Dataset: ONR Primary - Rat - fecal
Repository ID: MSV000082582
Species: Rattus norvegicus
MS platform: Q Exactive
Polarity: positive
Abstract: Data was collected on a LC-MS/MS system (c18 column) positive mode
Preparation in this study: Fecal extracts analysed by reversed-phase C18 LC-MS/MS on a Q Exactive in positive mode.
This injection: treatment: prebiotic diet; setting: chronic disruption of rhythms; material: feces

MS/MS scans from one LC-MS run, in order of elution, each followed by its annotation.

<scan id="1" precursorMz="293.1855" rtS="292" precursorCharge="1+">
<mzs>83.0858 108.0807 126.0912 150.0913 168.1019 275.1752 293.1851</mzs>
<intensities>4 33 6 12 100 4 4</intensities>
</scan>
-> The ion is C16H25N2O3+.

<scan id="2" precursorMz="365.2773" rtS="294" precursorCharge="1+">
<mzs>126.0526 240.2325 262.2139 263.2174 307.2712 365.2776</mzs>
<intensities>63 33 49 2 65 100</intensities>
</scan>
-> Lauramidopropyl betaine, CCCCCCCCCCCC(=O)NCCC[N+](C)(C)CC(=O)[O-] or a close isomer (C19H38N2O3, [M+Na]+). Likely class: Carboxylic acids and derivatives.
Ranked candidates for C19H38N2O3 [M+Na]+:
  Lauramidopropyl betaine, CCCCCCCCCCCC(=O)NCCC[N+](C)(C)CC(=O)[O-], p=0.94
  something else, p=0.06

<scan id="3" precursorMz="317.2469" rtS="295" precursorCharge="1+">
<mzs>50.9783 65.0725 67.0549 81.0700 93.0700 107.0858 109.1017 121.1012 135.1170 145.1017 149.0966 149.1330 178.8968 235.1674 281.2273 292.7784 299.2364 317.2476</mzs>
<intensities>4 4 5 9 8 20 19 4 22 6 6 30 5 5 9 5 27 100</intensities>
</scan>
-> Main product ions: 299.2364 C21H31O+, 281.2273 C21H29+, 149.1330 C11H17+, 135.1170 C10H15+, 109.1017 C8H13+, 107.0858 C8H11+. The ion is C21H33O2+. Likely class: Steroids and steroid derivatives.
Ranked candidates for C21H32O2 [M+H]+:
  CC(=O)C1=CCC2C3CCC4CC(O)CCC4(C)C3CCC12C, p=0.23
  CC(=O)C1CC(=O)C2C3CCC4CCCCC4(C)C3CCC12C, p=0.03
  something else, p=0.74

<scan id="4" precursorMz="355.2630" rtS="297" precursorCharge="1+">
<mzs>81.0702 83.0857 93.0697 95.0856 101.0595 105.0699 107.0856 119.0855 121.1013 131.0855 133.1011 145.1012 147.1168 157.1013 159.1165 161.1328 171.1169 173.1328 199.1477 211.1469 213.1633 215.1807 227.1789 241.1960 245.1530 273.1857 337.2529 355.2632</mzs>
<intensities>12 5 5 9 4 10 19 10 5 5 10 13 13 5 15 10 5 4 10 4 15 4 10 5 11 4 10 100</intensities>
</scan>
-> The ion is C24H35O2+. Likely class: Steroids and steroid derivatives.

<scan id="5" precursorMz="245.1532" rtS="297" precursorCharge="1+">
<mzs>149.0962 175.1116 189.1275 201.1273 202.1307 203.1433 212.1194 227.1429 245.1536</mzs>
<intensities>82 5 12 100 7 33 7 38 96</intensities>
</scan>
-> The ion is C16H21O2+. Likely class: Benzopyrans.

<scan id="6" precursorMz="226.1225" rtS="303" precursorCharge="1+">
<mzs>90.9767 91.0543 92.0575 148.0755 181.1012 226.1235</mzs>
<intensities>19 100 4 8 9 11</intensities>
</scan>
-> Assigned ions: 181.1012 C14H13+, 91.0543 C7H7+. The ion is C15H16NO+.

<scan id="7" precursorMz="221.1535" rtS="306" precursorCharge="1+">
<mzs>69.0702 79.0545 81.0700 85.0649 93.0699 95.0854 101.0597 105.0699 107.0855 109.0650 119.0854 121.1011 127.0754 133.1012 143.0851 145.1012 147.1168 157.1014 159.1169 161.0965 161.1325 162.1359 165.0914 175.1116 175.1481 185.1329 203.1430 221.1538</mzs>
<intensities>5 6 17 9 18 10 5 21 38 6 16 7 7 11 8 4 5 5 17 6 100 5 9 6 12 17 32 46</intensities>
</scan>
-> C14H21O2+; most likely C14H20O2 as [M+H]+. No structure assigned.

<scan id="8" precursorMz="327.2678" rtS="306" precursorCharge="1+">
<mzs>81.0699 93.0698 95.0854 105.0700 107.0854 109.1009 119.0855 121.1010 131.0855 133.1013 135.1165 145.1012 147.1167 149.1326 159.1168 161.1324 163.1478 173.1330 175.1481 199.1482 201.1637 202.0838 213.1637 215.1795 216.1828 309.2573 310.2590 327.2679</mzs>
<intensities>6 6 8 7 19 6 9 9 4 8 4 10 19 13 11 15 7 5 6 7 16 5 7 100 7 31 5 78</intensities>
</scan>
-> Fragment formulas: 309.2573 C23H33+, 215.1795 C16H23+. The ion is C23H35O+. Likely class: Steroids and steroid derivatives.

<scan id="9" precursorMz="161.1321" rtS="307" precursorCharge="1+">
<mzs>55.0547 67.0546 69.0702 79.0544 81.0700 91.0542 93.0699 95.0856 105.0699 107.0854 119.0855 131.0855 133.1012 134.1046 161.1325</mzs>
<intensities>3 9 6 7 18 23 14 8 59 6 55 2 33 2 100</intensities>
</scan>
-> The ion is C12H17+.

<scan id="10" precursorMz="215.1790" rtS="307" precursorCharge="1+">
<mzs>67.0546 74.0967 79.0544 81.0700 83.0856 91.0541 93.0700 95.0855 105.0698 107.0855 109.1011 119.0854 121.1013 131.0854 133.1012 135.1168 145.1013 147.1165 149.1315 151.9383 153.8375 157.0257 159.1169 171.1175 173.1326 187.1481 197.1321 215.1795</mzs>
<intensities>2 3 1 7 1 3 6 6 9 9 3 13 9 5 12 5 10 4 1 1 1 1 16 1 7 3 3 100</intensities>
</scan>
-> Fragment formulas: 159.1169 C12H15+, 119.0854 C9H11+. The ion is C16H23+.

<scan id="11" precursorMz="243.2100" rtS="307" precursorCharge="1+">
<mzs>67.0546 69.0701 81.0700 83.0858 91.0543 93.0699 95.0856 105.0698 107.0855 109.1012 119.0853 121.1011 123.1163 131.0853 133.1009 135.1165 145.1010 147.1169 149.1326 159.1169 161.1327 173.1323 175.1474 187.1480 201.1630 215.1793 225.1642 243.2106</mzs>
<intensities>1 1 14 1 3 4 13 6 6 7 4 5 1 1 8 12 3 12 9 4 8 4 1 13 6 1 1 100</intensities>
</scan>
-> Fragment formulas: 187.1480 C14H19+, 147.1169 C11H15+, 95.0856 C7H11+, 81.0700 C6H9+. The ion is C18H27+.

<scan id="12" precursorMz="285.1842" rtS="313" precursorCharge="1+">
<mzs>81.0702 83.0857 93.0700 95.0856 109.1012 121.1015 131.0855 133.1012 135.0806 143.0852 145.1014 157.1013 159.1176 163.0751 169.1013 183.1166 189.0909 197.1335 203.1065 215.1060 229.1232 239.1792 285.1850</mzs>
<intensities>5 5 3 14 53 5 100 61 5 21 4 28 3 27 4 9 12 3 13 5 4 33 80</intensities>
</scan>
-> Assigned ions: 239.1792 C18H23+, 163.0751 C10H11O2+, 157.1013 C12H13+, 133.1012 C10H13+, 131.0855 C10H11+, 109.1012 C8H13+. The ion is C19H25O2+.

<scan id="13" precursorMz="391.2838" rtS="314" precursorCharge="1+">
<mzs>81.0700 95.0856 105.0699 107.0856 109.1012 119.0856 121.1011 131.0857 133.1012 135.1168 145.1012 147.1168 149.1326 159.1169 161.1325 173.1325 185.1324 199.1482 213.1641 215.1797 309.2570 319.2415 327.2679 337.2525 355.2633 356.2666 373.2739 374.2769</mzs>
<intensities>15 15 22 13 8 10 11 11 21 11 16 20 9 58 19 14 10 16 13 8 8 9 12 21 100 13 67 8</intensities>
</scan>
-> Fragment formulas: 373.2739 C24H37O3+, 355.2633 C24H35O2+. The ion is C24H39O4+. Likely class: Steroids and steroid derivatives.

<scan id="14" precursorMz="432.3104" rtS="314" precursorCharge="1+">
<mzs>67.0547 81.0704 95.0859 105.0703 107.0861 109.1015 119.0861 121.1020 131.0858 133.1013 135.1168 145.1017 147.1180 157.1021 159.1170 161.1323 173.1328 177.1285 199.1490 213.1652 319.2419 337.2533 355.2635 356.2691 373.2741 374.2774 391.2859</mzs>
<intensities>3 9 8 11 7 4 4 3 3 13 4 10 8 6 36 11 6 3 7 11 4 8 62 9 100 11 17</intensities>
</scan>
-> The ion is C26H42NO4+. This ion alone may not settle the call.

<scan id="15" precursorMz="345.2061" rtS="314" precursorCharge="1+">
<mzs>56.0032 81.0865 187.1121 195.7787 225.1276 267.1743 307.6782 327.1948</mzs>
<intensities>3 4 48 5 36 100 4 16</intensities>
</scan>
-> C21H29O4+; most likely C21H28O4 as [M+H]+. No structure assigned. Likely class: Prenol lipids.
Ranked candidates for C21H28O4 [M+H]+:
  COC(=O)C1(C)CCCC2(C)c3ccc(C(C)C)cc3C(=O)C(O)C12, p=0.14
  Methyl 15-hydroxy-7-oxodehydroabietate, COC(=O)C1(C)CCCC2(C)c3ccc(C(C)(C)O)cc3C(=O)CC12, p=0.06
  something else, p=0.80

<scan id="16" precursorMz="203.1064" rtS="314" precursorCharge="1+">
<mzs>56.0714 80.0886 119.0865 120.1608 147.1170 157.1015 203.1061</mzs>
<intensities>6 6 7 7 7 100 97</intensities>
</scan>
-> Main product ions: 157.1015 C12H13+, 147.1170 C11H15+. The ion is C13H15O2+.

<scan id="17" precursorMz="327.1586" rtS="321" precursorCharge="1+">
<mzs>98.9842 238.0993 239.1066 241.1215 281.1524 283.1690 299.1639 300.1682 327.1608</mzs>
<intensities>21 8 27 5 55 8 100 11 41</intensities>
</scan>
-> The ion is C20H23O4+.
Ranked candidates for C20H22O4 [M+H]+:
  triptonolide, CC(C)c1ccc2c(c1O)C(=O)CC1C3=C(CCC21C)C(=O)OC3, p=0.24
  CC(C)C1=CC2=CC3OC(=O)C4(C)CCC=C(C2=C(O)C1=O)C34C, p=0.11
  CC(C)c1cc2c(cc1O)C1(C)CCCC3(C)C(=O)OC(=C31)C2=O, p=0.09
  Triptoquinonide, CC(C)C1=CC(=O)C2=C(CCC3C4=C(CCC23C)C(=O)OC4)C1=O, p=0.05
  something else, p=0.51

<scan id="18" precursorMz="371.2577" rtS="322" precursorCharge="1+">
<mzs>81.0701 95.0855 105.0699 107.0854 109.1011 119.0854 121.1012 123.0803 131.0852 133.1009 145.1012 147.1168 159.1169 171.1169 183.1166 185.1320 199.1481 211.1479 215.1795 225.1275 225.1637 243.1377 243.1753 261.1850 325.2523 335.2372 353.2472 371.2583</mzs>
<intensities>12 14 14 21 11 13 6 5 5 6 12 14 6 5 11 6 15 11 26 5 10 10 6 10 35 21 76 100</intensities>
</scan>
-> The ion is C24H35O3+.

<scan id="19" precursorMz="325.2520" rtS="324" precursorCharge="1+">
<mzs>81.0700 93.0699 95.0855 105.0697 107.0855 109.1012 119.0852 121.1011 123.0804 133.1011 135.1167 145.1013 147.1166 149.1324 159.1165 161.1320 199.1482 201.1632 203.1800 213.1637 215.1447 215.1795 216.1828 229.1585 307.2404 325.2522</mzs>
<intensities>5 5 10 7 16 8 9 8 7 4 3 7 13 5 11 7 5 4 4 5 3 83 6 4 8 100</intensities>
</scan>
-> The ion is C23H33O+.

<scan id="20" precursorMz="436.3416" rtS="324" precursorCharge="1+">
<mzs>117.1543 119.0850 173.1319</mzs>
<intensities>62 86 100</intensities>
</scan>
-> The ion is C26H46NO4+.
Ranked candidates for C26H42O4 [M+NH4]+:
  CC=C1C(O)C2C(CCC3(C)C(C(C)CCC(=O)O)CCC23)C2(C)CCC(O)CC12, p=0.06
  Cc1c(CCCCCC(C)(C)C(=O)O)ccc(CCCCCC(C)(C)C(=O)O)c1C, p=0.04
  Cc1ccc(CCCCCCC(C)(C)C(=O)O)c(C)c1CCCCC(C)(C)OC=O, p=0.03
  something else, p=0.87
